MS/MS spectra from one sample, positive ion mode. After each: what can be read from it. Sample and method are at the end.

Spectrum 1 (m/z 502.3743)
502.3716(1.000) precursor
485.3478(0.443) C27H49O7+ loss of NH3
359.2072(0.139) C18H31O7+ loss of C9H21N
88.1128(0.109)
291.2328(0.080)
485.2923(0.049)
133.0859(0.033)
443.2756(0.032)
165.0907(0.028) C10H13O2+
247.2038(0.024)
121.0658(0.023) C8H9O+
177.1132(0.022)
209.1172(0.020) C12H17O3+
119.0851(0.018) C9H11+
ID: The ion is C27H52NO7+. Likely class: Benzene and substituted derivatives. Estimated probability 0.90. tR 1.5 min.

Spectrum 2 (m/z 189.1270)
133.0650(1.000) C9H9O+ loss of C4H8
189.1288(0.970) precursor
105.0705(0.348) C8H9+ loss of C5H8O
103.0535(0.152) C8H7+ loss of C5H10O
77.0405(0.101)
79.0540(0.068) C6H7+ loss of C7H10O
88.1159(0.036)
ID: The ion is C13H17O+. Estimated probability 0.99. tR 1.6 min.

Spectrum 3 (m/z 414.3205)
414.3212(1.000) precursor
271.1544(0.786) C14H23O5+ loss of C9H21N
397.2969(0.721) C23H41O5+ loss of NH3
88.1122(0.335)
397.1980(0.251)
209.1163(0.159) C12H17O3+
121.0640(0.137) C8H9O+
177.1121(0.103)
89.0601(0.076)
291.2360(0.075)
341.1965(0.067)
133.0865(0.063)
119.0867(0.061)
379.2993(0.055)
ID: The ion is C23H44NO5+. Estimated probability 0.99. tR 1.6 min.

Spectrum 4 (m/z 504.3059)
504.3051(1.000) precursor
461.2643(0.558) C21H43NaO7P+ loss of C2H5N
443.2471(0.122)
341.3044(0.069) C21H41O3+ loss of C2H7NNaO4P
487.2789(0.051) C23H45NaO7P+ loss of NH3
378.0995(0.050)
377.0830(0.047)
459.3297(0.036)
341.3285(0.019)
434.1579(0.017)
381.2995(0.016)
176.9955(0.014)
378.0776(0.012)
147.0191(0.011)
ID: [M+Na]+ of LPE 18:0, C23H48NO7P. Estimated probability 0.92. tR 2.5 min.

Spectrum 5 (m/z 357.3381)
339.3266(1.000) C22H43O2+ loss of H2O
88.1123(0.150)
340.3607(0.128)
267.2668(0.122) C18H35O+ loss of C4H10O2
256.1666(0.118)
102.1285(0.085)
249.2524(0.083)
340.2559(0.070)
57.0741(0.060)
89.1130(0.036)
228.1301(0.036)
340.3326(0.035)
285.2886(0.032)
253.1660(0.030)
ID: C22H45O3+; most likely C22H44O3 as [M+H]+. No structure assigned. Estimated probability 0.96. tR 4.8 min.
Structure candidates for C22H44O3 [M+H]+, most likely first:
- 18% 3-hydroxybutyl octadecanoate, CCCCCCCCCCCCCCCCCC(=O)OCCC(C)O
- 4% 2-hydroxybutyl octadecanoate, CCCCCCCCCCCCCCCCCC(=O)OCC(O)CC
- 78% other

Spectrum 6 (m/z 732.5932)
732.5875(1.000) precursor
184.0723(0.184) C9H12O4+•
591.5335(0.143) C38H71O4+ loss of C3H12NO3P
730.2546(0.007)
478.3225(0.005)
185.0715(0.005)
ID: ether phosphatidylcholine; PC O-33:1; C41H82NO7P; [M+H]+. tR 7.0 min.

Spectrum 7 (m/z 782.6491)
764.6373(1.000) C46H86NO7+ loss of H2O
602.5829(0.451) C44H74+•
184.0738(0.204) C9H12O4+•
641.5769(0.199)
262.2523(0.182) C18H32N+
584.5792(0.113) C40H74NO+ loss of C6H14O7
723.4850(0.103)
620.5889(0.069)
599.5001(0.050)
586.5966(0.038)
572.5767(0.035)
390.3067(0.032)
391.3074(0.027)
723.5530(0.026)
ID: C46H88NO8+; most likely C46H87NO8 as [M+H]+. No structure assigned. Likely class: Sphingolipids. Estimated probability 0.98. tR 7.5 min.

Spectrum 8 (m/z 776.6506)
776.6462(1.000) precursor
184.0733(0.116) C5H15NO4P+
579.5324(0.035) C37H71O4+ loss of C7H20NO3P
716.4620(0.023)
720.5438(0.017)
446.2132(0.011)
609.2537(0.010)
479.3692(0.008)
369.3578(0.008)
503.3734(0.008)
477.3481(0.008)
716.4200(0.007)
720.5665(0.007)
723.4922(0.007)
ID: Level 3: PC O-36:0 | C44H90NO7P | [M+H]+. tR 8.0 min.

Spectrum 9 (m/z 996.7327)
996.7275(1.000) precursor
936.6470(0.472)
979.7082(0.240) C54H100NaO13+ loss of NH3
671.4850(0.104)
961.7131(0.094)
979.7527(0.082)
833.5537(0.072)
838.6618(0.065)
655.4994(0.041) C34H71O11+
637.5668(0.041)
815.6948(0.025)
307.2255(0.019)
837.6475(0.018)
184.0707(0.017)
ID: [M+Na]+ of Hex2Cer 42:1;O2, C54H103NO13. Another ion of the same compound would help confirm this. Estimated probability 0.93. tR 8.1 min.

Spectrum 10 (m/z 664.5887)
664.5807(1.000) precursor
629.5461(0.908)
367.3195(0.301) C23H43O3+
647.5522(0.264)
337.2725(0.253) C21H37O3+
339.2868(0.189)
365.3064(0.160) C23H41O3+
646.6080(0.143)
264.2683(0.033)
628.5961(0.032)
496.2660(0.025)
608.4002(0.021)
ID: Formula only (level 4): ion C41H78NO5+; adduct uncertain. tR 8.1 min.

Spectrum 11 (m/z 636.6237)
618.6174(1.000) C41H80NO2+ loss of H2O
264.2689(0.362) C18H34N+
636.6263(0.321) precursor
600.6053(0.108) C41H78NO+ loss of 2 H2O
282.2795(0.056) C18H36NO+
278.2843(0.028)
252.2681(0.027)
ID: C41H82NO3+; most likely C41H81NO3 as [M+H]+. No structure assigned. Estimated probability 0.99. tR 8.6 min.

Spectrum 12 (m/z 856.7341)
856.7382(1.000) precursor
599.5017(0.170) C39H67O4+
601.5189(0.145) C39H69O4+
559.4733(0.111) C36H63O4+
838.7987(0.083)
839.7056(0.072)
561.4883(0.054) C36H65O4+
535.4700(0.031) C34H63O4+
597.4871(0.030) C39H65O4+
557.4505(0.025)
575.5029(0.020) C37H67O4+
849.6909(0.018)
337.2709(0.015)
563.5049(0.014) C36H67O4+
ID: The ion is C54H98NO6+. Estimated probability 1.00. tR 9.9 min.

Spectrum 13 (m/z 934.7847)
934.7890(1.000) precursor
589.5187(0.175) C38H69O4+
916.8462(0.120)
647.5036(0.038) C43H67O4+
917.7640(0.025) C60H101O6+ loss of NH3
637.5198(0.024) C42H69O4+
852.7170(0.020) C55H96O6+•
612.6068(0.018) C42H78NO+
264.2686(0.013) C18H34N+
80.0503(0.011) C5H6N+
311.2386(0.011) C22H31O+
327.2898(0.009) C20H39O3+
587.5035(0.009) C38H67O4+
606.6174(0.008) C40H80NO2+
ID: Level 3: TG 57:8 | C60H100O6 | [M+NH4]+. Sum composition; the individual chains are not resolved. tR 10.2 min.

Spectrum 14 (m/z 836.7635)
836.7675(1.000) precursor
563.5025(0.289) C36H67O4+
537.4849(0.186) C34H65O4+
577.5175(0.117) C37H69O4+
579.5345(0.097) C37H71O4+
551.5018(0.082) C35H67O4+
535.4727(0.044) C34H63O4+
591.5327(0.043) C38H71O4+
549.4881(0.041) C35H65O4+
565.5159(0.041) C36H69O4+
523.4709(0.028) C33H63O4+
313.2729(0.012) C19H37O3+
ID: C52H102NO6+; most likely C52H98O6 as [M+NH4]+. No structure assigned. Estimated probability 1.00. tR 10.5 min.

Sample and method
Organism or sample type: Homo sapiens
Method: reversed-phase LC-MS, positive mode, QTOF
Material: plasma
Clinical group: scleroderma, low risk of PAH
Treatment: peak exercise
Dataset: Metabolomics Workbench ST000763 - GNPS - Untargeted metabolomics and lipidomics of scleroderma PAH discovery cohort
